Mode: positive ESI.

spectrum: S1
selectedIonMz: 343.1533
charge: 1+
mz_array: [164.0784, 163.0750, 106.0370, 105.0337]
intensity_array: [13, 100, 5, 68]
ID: The ion is C20H23O5+. Estimated probability 1.00. It comes off at 5.6 min.
Annotated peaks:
105.0337 C7H5O+
163.0750 C10H11O2+

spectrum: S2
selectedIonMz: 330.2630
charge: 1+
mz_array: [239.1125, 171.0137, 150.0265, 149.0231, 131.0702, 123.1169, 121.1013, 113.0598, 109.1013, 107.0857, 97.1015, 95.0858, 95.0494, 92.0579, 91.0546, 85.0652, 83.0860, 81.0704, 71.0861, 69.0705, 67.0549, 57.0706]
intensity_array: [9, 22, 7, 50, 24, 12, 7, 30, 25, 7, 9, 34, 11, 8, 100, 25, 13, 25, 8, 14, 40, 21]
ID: Ion C18H36NO4+, likely [M+NH4]+ of C18H32O4; structure open. Estimated probability 0.99. It comes off at 5.7 min.
Annotated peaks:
57.0706 C4H9+
67.0549 C5H7+
69.0705 C5H9+
71.0861 C5H11+
81.0704 C6H9+
83.0860 C6H11+
85.0652 C5H9O+
91.0546 C7H7+
95.0494 C6H7O+
95.0858 C7H11+
97.1015 C7H13+
107.0857 C8H11+
109.1013 C8H13+
113.0598 C6H9O2+
131.0702 C6H11O3+

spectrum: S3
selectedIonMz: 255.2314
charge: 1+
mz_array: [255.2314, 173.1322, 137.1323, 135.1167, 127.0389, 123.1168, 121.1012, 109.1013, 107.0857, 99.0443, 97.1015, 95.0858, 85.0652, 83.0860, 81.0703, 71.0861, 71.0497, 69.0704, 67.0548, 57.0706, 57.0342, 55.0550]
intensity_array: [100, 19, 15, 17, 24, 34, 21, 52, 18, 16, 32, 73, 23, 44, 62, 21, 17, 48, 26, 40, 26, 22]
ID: The ion is C16H31O2+. Estimated probability 1.00. It comes off at 5.7 min.
Annotated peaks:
55.0550 C4H7+
57.0342 C3H5O+
57.0706 C4H9+
67.0548 C5H7+
69.0704 C5H9+
71.0497 C4H7O+
71.0861 C5H11+
81.0703 C6H9+
83.0860 C6H11+
85.0652 C5H9O+
95.0858 C7H11+
97.1015 C7H13+
99.0443 C5H7O2+
107.0857 C8H11+
109.1013 C8H13+
137.1323 C10H17+
255.2314 precursor

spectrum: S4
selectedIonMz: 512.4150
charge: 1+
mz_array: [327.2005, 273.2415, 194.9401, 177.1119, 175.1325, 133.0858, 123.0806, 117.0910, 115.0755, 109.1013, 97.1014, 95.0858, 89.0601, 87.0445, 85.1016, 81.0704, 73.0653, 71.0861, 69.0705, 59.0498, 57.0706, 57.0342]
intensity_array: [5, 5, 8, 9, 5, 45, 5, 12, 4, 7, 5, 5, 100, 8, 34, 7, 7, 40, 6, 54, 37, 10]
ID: Ion C26H58NO8+, likely [M+NH4]+ of C26H54O8; structure open. Estimated probability 0.92. It comes off at 5.8 min.
Possible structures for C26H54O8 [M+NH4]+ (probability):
CCCCCCCCOCC(C)OCC(C)OCC(C)OCC(C)OCCOCCOCCO (in silico) (0.18)
Dodecylheptaglycol, CCCCCCCCCCCCOCCOCCOCCOCCOCCOCCOCCO (0.05)
other (0.77)
Annotated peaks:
57.0342 C3H5O+
57.0706 C4H9+
59.0498 C3H7O+
69.0705 C5H9+
71.0861 C5H11+
73.0653 C4H9O+
81.0704 C6H9+
85.1016 C6H13+
87.0445 C4H7O2+
89.0601 C4H9O2+
95.0858 C7H11+
97.1014 C7H13+
109.1013 C8H13+
115.0755 C6H11O2+
117.0910 C6H13O2+
123.0806 C8H11O+
133.0858 C6H13O3+
175.1325 C9H19O3+
177.1119 C8H17O4+

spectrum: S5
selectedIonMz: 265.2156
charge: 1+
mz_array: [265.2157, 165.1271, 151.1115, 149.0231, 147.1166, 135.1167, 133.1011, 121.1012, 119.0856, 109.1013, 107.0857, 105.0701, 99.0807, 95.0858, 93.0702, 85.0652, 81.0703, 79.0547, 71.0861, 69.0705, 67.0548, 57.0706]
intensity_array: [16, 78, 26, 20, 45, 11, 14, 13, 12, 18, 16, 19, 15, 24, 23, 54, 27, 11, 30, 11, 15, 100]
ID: The ion is C17H29O2+. Estimated probability 1.00. It comes off at 5.8 min.
Annotated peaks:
57.0706 C4H9+
67.0548 C5H7+
69.0705 C5H9+
71.0861 C5H11+
79.0547 C6H7+
81.0703 C6H9+
85.0652 C5H9O+
93.0702 C7H9+
95.0858 C7H11+
99.0807 C6H11O+
105.0701 C8H9+
107.0857 C8H11+
109.1013 C8H13+
119.0856 C9H11+
133.1011 C10H13+
147.1166 C11H15+
151.1115 C10H15O+
165.1271 C11H17O+
265.2157 precursor

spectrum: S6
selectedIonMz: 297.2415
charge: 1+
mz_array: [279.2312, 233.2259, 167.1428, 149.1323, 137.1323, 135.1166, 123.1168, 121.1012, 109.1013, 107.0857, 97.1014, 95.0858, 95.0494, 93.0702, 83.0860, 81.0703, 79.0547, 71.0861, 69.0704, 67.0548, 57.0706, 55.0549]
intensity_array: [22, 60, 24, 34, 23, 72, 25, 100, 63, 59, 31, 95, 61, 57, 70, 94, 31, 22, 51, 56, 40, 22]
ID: The ion is C18H33O3+. Estimated probability 1.00. It comes off at 5.9 min.
Annotated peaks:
55.0549 C4H7+
57.0706 C4H9+
67.0548 C5H7+
69.0704 C5H9+
71.0861 C5H11+
79.0547 C6H7+
81.0703 C6H9+
83.0860 C6H11+
93.0702 C7H9+
95.0494 C6H7O+
95.0858 C7H11+
97.1014 C7H13+
107.0857 C8H11+
109.1013 C8H13+
137.1323 C10H17+
149.1323 C11H17+
167.1428 C11H19O+
233.2259 C17H29+
279.2312 C18H31O2+

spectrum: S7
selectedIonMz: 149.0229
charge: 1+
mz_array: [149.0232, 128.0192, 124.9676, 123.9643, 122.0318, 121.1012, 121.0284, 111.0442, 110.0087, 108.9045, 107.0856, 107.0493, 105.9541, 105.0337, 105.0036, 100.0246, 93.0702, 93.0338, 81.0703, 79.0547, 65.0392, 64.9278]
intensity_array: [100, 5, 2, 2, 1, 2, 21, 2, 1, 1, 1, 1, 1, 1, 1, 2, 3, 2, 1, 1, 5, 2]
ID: The ion is C8H5O3+. May be an in-source fragment. Estimated probability 1.00. It comes off at 5.9 min.
Annotated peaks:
65.0392 C5H5+
93.0338 C6H5O+
105.0337 C7H5O+
121.0284 C7H5O2+
149.0232 precursor

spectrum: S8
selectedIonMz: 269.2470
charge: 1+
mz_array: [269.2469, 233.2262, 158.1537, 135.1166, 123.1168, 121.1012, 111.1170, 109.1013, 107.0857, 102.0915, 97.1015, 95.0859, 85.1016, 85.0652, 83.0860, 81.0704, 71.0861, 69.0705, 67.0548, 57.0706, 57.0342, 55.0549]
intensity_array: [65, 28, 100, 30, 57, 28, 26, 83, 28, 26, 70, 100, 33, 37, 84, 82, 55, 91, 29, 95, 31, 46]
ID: The ion is C17H33O2+. Estimated probability 1.00. It comes off at 6.0 min.
Possible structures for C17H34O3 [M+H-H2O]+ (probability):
methyl 7-hydroxyhexadecanoate, CCCCCCCCCC(O)CCCCCC(=O)OC (0.07)
methyl 10-hydroxyhexadecanoate, CCCCCCC(O)CCCCCCCCC(=O)OC (0.07)
methyl 8-hydroxyhexadecanoate, CCCCCCCCC(O)CCCCCCC(=O)OC (0.06)
methyl 6-hydroxyhexadecanoate, CCCCCCCCCCC(O)CCCCC(=O)OC (0.05)
methyl 9-hydroxyhexadecanoate, CCCCCCCC(O)CCCCCCCC(=O)OC (0.03)
other (0.72)
Annotated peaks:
55.0549 C4H7+
57.0342 C3H5O+
57.0706 C4H9+
67.0548 C5H7+
69.0705 C5H9+
71.0861 C5H11+
81.0704 C6H9+
83.0860 C6H11+
85.0652 C5H9O+
85.1016 C6H13+
95.0859 C7H11+
97.1015 C7H13+
107.0857 C8H11+
109.1013 C8H13+
111.1170 C8H15+
233.2262 C17H29+
269.2469 precursor

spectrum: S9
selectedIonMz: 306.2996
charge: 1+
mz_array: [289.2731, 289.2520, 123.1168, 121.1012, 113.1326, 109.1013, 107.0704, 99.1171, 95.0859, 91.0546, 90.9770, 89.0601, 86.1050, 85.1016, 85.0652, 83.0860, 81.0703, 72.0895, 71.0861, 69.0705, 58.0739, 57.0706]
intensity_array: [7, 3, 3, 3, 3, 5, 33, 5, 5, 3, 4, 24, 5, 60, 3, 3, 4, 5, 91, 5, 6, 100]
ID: Ion C17H40NO3+, likely [M+NH4]+ of C17H36O3; structure open. Estimated probability 0.96. It comes off at 6.0 min.
Possible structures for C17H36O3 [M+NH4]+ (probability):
2-(2-tridecoxyethoxy)ethanol, CCCCCCCCCCCCCOCCOCCO (0.16)
other (0.84)
Annotated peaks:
57.0706 C4H9+
69.0705 C5H9+
71.0861 C5H11+
85.1016 C6H13+
95.0859 C7H11+
99.1171 C7H15+
107.0704 C4H11O3+
109.1013 C8H13+
289.2731 C17H37O3+

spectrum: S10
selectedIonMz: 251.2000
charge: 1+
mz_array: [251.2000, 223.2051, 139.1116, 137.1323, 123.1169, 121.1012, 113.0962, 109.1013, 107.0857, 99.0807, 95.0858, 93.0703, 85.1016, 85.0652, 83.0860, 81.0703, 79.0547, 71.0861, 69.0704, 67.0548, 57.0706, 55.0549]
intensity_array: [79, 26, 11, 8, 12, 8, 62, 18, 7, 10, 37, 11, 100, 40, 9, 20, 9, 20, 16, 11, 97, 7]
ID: The ion is C16H27O2+. Estimated probability 1.00. It comes off at 6.0 min.
Annotated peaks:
55.0549 C4H7+
57.0706 C4H9+
67.0548 C5H7+
69.0704 C5H9+
71.0861 C5H11+
79.0547 C6H7+
81.0703 C6H9+
83.0860 C6H11+
85.0652 C5H9O+
85.1016 C6H13+
93.0703 C7H9+
95.0858 C7H11+
99.0807 C6H11O+
107.0857 C8H11+
109.1013 C8H13+
113.0962 C7H13O+
137.1323 C10H17+
139.1116 C9H15O+
223.2051 C15H27O+
251.2000 precursor

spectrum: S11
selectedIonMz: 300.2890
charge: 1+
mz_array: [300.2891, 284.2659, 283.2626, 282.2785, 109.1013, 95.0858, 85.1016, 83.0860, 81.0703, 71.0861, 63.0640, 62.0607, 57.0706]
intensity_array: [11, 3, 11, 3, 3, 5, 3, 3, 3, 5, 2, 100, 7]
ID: Level 2: Palmitoylethanolamide | C18H37NO2 | [M+H]+ | CCCCCCCCCCCCCCCC(=O)NCCO Chain isomers are possible. It comes off at 6.1 min.
Annotated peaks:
57.0706 C4H9+
62.0607 C2H8NO+
71.0861 C5H11+
81.0703 C6H9+
83.0860 C6H11+
85.1016 C6H13+
95.0858 C7H11+
109.1013 C8H13+
282.2785 C18H36NO+
283.2626 C18H35O2+
300.2891 precursor

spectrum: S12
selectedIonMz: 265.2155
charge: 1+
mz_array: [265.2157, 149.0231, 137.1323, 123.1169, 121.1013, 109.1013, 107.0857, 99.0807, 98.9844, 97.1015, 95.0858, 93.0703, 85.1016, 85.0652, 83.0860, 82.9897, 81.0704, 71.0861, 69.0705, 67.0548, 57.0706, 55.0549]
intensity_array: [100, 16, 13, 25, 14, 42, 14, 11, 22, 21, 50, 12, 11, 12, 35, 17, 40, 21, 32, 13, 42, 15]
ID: The ion is C17H29O2+. Estimated probability 1.00. It comes off at 6.1 min.
Annotated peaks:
55.0549 C4H7+
57.0706 C4H9+
67.0548 C5H7+
69.0705 C5H9+
71.0861 C5H11+
81.0704 C6H9+
83.0860 C6H11+
85.0652 C5H9O+
85.1016 C6H13+
93.0703 C7H9+
95.0858 C7H11+
97.1015 C7H13+
99.0807 C6H11O+
107.0857 C8H11+
109.1013 C8H13+
137.1323 C10H17+
265.2157 precursor

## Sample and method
Mass spectrometer: Q Exactive
Run details: run type: blank
Project: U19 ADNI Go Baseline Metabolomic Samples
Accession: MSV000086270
